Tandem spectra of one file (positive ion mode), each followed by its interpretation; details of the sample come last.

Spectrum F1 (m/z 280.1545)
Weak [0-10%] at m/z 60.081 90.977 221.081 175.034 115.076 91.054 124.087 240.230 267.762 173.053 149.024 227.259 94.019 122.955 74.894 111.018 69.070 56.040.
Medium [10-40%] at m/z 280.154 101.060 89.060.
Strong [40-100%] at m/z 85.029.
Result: The ion is C15H22NO4+. Likely class: Fatty Acyls. Retention time: 2.2 min.

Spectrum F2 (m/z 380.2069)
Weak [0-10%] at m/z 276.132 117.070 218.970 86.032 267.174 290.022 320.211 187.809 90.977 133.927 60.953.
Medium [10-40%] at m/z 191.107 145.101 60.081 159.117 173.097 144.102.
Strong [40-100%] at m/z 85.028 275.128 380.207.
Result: C20H30NO6+; most likely C20H29NO6 as [M+H]+. No structure assigned. Likely class: Fatty Acyls. Retention time: 3.0 min.
Ranked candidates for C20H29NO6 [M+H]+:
  CC(Cc1ccc(C(C)C(=O)O)cc1)C(=O)OC(CC(=O)[O-])C[N+](C)(C)C (in silico) 0.12
  CC(Cc1ccc(C(C)C(=O)OC(CC(=O)[O-])C[N+](C)(C)C)cc1)C(=O)O (in silico) 0.06
  not listed 0.82

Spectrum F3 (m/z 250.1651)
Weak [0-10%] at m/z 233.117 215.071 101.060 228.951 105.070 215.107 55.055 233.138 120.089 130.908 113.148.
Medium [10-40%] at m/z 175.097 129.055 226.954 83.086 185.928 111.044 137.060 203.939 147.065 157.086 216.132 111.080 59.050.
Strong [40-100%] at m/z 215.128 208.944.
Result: The ion is C11H24NO5+. Another ion of the same compound would help confirm this. Retention time: 3.0 min.

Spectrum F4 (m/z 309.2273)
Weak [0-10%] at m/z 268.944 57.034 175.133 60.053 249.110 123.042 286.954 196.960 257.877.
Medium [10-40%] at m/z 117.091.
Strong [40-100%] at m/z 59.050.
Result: Level 2: PPG (5) | C15H32O6 | [M+H]+ | C(OC(C)CO)C(C)OCC(C)OCC(C)OCC(C)O. (Organooxygen compounds). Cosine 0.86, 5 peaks. Retention time: 3.1 min.

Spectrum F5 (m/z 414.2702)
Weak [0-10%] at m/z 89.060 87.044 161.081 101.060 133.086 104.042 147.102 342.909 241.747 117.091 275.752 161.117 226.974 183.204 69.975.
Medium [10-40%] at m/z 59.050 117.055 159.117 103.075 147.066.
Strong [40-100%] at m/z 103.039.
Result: C18H40NO9+; most likely C18H36O9 as [M+NH4]+. No structure assigned. Likely class: Carboxylic acids and derivatives. Retention time: 3.1 min.
Ranked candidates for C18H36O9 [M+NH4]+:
  COC(=O)COCCOCCOCCOCCOCCOCCOC(C)C 0.24
  COCCOCCOCCOCCOCCOCCOCC(=O)OC(C)C (in silico) 0.03
  not listed 0.73

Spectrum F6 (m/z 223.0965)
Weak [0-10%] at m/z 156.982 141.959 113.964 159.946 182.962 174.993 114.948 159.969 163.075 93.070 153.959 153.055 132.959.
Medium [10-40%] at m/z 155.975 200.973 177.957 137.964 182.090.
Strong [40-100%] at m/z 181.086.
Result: The ion is C12H15O4+. May be an in-source fragment. Retention time: 3.9 min.

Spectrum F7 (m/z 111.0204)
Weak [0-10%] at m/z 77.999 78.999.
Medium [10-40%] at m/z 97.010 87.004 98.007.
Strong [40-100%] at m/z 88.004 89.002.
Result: No annotation. Retention time: 4.3 min.

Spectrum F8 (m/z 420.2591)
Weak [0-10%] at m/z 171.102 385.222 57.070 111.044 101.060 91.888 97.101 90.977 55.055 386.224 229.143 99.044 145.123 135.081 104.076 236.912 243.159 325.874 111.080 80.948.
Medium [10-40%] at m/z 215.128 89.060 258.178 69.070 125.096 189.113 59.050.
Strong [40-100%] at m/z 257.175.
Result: C20H38NO8+; most likely C20H34O8 as [M+NH4]+. No structure assigned. Retention time: 4.4 min.
Ranked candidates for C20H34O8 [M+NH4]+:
  CC(C)(COC(=O)CCCCCCCC(=O)O)COC(=O)CCCCC(=O)O (in silico) 0.21
  not listed 0.79

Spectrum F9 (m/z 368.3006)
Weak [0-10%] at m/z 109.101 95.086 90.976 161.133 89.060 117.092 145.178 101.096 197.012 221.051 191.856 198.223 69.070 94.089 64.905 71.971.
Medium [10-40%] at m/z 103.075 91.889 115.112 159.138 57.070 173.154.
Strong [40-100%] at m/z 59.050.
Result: C18H42NO6+; most likely C18H38O6 as [M+NH4]+. No structure assigned. Likely class: Organooxygen compounds. Retention time: 4.4 min.

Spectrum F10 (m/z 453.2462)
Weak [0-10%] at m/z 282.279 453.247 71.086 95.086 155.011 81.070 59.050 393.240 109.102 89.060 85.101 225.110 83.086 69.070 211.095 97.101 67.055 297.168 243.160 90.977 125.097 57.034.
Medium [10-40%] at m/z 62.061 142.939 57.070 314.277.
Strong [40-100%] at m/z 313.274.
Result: C22H38NaO8+; most likely C22H38O8 as [M+Na]+. No structure assigned. Another ion of the same compound would help confirm this. Retention time: 5.2 min.

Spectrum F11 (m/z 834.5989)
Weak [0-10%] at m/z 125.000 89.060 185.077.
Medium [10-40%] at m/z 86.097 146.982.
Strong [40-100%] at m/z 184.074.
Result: [M+H]+ of PC 40:6, C48H84NO8P. Retention time: 5.6 min.

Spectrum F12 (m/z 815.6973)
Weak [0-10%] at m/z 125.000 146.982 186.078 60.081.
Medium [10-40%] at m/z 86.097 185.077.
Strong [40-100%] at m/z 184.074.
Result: [M+H]+ of SM 42:1;O2, C47H95N2O6P. Retention time: 5.8 min.

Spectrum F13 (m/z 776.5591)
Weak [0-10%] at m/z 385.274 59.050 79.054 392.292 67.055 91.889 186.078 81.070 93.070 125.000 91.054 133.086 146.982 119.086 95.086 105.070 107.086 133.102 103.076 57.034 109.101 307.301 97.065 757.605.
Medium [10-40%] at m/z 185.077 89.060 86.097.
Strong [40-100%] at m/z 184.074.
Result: The ion is C45H79NO7P+. Likely class: Glycerophospholipids. Retention time: 6.8 min.

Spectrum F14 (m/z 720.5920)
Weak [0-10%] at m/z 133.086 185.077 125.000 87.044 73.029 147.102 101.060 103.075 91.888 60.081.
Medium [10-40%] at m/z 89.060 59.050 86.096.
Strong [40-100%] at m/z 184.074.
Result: Lipid: PC O-32:0 (C40H82NO7P, [M+H]+). Retention time: 7.0 min.

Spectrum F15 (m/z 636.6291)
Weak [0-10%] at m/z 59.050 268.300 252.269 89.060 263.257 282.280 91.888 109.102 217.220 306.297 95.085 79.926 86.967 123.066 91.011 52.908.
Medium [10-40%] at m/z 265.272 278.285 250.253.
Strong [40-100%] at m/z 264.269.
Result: Level 3: Cer 18:1;O2/23:0 | C41H81NO3 | [M+H]+. Retention time: 7.8 min.

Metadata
Organism or sample type: Homo sapiens
Mass spectrometer: Q Exactive
Study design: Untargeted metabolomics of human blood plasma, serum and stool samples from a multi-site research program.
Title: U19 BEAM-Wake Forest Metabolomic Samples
